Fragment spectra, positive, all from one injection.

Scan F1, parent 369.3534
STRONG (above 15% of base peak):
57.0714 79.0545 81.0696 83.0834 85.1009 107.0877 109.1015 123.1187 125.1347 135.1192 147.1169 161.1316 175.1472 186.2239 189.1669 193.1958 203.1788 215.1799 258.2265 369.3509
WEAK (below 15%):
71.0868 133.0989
The ion is C27H45+. Class: Steroids and steroid derivatives. (p = 0.94). tR 17.4 min.
Peak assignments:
m/z 71.0868 C5H11+
m/z 79.0545 C6H7+
m/z 81.0696 C6H9+
m/z 85.1009 C6H13+
m/z 109.1015 C8H13+
m/z 147.1169 C11H15+
m/z 161.1316 C12H17+
m/z 175.1472 C13H19+ (loss of C14H26)
m/z 193.1958 C14H25+ (loss of C13H20)
m/z 203.1788 C15H23+ (loss of C12H22)
m/z 215.1799 C16H23+ (loss of C11H22)
m/z 369.3509 precursor

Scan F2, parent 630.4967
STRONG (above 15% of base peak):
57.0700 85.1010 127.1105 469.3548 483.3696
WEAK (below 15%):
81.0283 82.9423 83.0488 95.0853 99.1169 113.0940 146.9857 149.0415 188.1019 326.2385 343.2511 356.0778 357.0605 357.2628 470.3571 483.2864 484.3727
Ion C35H68NO8+, likely [M+NH4]+ of C35H64O8; structure open. (p = 0.95). tR 17.4 min.
Possible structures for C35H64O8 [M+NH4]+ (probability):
0.09 CCCCC(CC)C(=O)OCC(COC(=O)C(CC)CCC)(COC(=O)C(CC)CCC)COC(=O)C(CC)CCCC (in silico)
0.08 [2,2-bis(heptanoyloxymethyl)-3-octanoyloxypropyl] octanoate, CCCCCCCC(=O)OCC(COC(=O)CCCCCC)(COC(=O)CCCCCC)COC(=O)CCCCCCC
0.83 something else
Peak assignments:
m/z 57.0700 C4H9+
m/z 85.1010 C6H13+
m/z 95.0853 C7H11+
m/z 99.1169 C7H15+
m/z 357.2628 C20H37O5+
m/z 469.3548 C27H49O6+ (loss of C8H19NO2)
m/z 483.3696 C28H51O6+ (loss of C7H17NO2)

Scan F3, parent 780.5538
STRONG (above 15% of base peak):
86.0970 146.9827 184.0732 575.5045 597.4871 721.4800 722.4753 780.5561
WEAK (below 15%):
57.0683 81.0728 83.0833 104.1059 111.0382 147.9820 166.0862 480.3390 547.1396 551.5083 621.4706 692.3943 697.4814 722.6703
Ion C42H80NNaO8P+, likely [M+Na]+ of C42H80NO8P; structure open. Class: Glycerophospholipids. (p = 0.95). tR 17.5 min.
Peak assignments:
m/z 86.0970 C5H12N+
m/z 104.1059 C5H14NO+
m/z 146.9827 C2H5NaO4P+
m/z 166.0862 C9H12NO2+
m/z 551.5083 C35H67O4+
m/z 721.4800 C39H71NaO8P+ (loss of C3H9N)
m/z 722.4753 C38H70NNaO8P+ (loss of C4H10)
m/z 780.5561 precursor

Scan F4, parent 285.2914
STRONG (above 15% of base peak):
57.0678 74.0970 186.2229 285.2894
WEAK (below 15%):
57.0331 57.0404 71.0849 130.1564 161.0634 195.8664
Ion C17H37N2O+, likely [M+H]+ of C17H36N2O; structure open. Class: Organic carbonic acids and derivatives. (p = 0.98). tR 17.5 min.
Possible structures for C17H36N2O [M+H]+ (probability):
0.19 1-butyl-3-dodecylurea, CCCCCCCCCCCCNC(=O)NCCCC
0.81 something else
Peak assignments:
m/z 57.0331 C3H5O+
m/z 71.0849 C5H11+
m/z 74.0970 C4H12N+
m/z 186.2229 C12H28N+ (loss of C5H9NO)
m/z 285.2894 precursor

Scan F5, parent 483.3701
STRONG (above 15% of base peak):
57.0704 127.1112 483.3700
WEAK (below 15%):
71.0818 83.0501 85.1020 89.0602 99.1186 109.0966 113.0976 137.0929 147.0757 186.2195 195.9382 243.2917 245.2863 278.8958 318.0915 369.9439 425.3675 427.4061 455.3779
The ion is C28H51O6+. Possibly formed in the source. (p = 0.96). tR 17.5 min.
Peak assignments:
m/z 57.0704 C4H9+
m/z 85.1020 C6H13+
m/z 127.1112 C8H15O+
m/z 483.3700 precursor

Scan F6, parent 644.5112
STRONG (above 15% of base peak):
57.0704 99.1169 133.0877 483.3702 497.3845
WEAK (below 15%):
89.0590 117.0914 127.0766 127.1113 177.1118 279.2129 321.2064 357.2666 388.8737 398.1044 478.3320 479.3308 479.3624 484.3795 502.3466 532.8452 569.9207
Ion C36H70NO8+, likely [M+NH4]+ of C36H66O8; structure open. (p = 0.96). tR 17.5 min.
Possible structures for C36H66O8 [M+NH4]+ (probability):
0.19 2,3,4-tris(2-ethylhexanoyloxy)butyl 2-ethylhexanoate, CCCCC(CC)C(=O)OCC(OC(=O)C(CC)CCCC)C(COC(=O)C(CC)CCCC)OC(=O)C(CC)CCCC
0.16 CCCCC(CC)C(=O)OCC(COC(=O)C(CC)CCC)(COC(=O)C(CC)CCCC)COC(=O)C(CC)CCCC (in silico)
0.65 something else
Peak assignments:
m/z 57.0704 C4H9+
m/z 99.1169 C7H15+
m/z 127.1113 C8H15O+
m/z 483.3702 C28H51O6+ (loss of C8H19NO2)
m/z 497.3845 C29H53O6+ (loss of C7H17NO2)

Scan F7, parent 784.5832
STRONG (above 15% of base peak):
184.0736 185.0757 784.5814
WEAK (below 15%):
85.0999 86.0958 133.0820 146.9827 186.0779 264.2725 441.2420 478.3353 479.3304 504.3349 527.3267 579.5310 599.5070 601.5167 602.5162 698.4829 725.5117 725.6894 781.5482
Lipid PC 36:3 (C44H82NO8P, [M+H]+); chains and positions are not fixed. (p = 0.95). tR 17.6 min.
Peak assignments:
m/z 86.0958 C5H12N+
m/z 184.0736 C5H15NO4P+
m/z 601.5167 C39H69O4+ (loss of C5H14NO4P)
m/z 725.5117 C41H74O8P+ (loss of C3H9N)
m/z 784.5814 precursor

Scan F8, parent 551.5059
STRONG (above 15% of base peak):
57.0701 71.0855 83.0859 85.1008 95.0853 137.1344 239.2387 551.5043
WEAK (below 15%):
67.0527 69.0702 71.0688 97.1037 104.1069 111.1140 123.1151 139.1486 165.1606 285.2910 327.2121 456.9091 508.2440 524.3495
The ion is C35H67O4+. Class: Glycerolipids. (p = 0.97). tR 17.6 min.
Peak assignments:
m/z 57.0701 C4H9+
m/z 69.0702 C5H9+
m/z 71.0855 C5H11+
m/z 83.0859 C6H11+
m/z 85.1008 C6H13+
m/z 95.0853 C7H11+
m/z 139.1486 C10H19+
m/z 239.2387 C16H31O+
m/z 551.5043 precursor

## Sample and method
Source: Mus musculus
Acquired on: 6545 Q-TOF LC/MS
Run details: health: ARDS (acute respiratory distress syndrome); material: bronchoalveolar lavage fluid; latitude and longitude as deposited: 40.00 N, 83.02 W; treatment: LPS, no vesicle treatment; extract: chloroform-methanol-water (1:3:1)
Study: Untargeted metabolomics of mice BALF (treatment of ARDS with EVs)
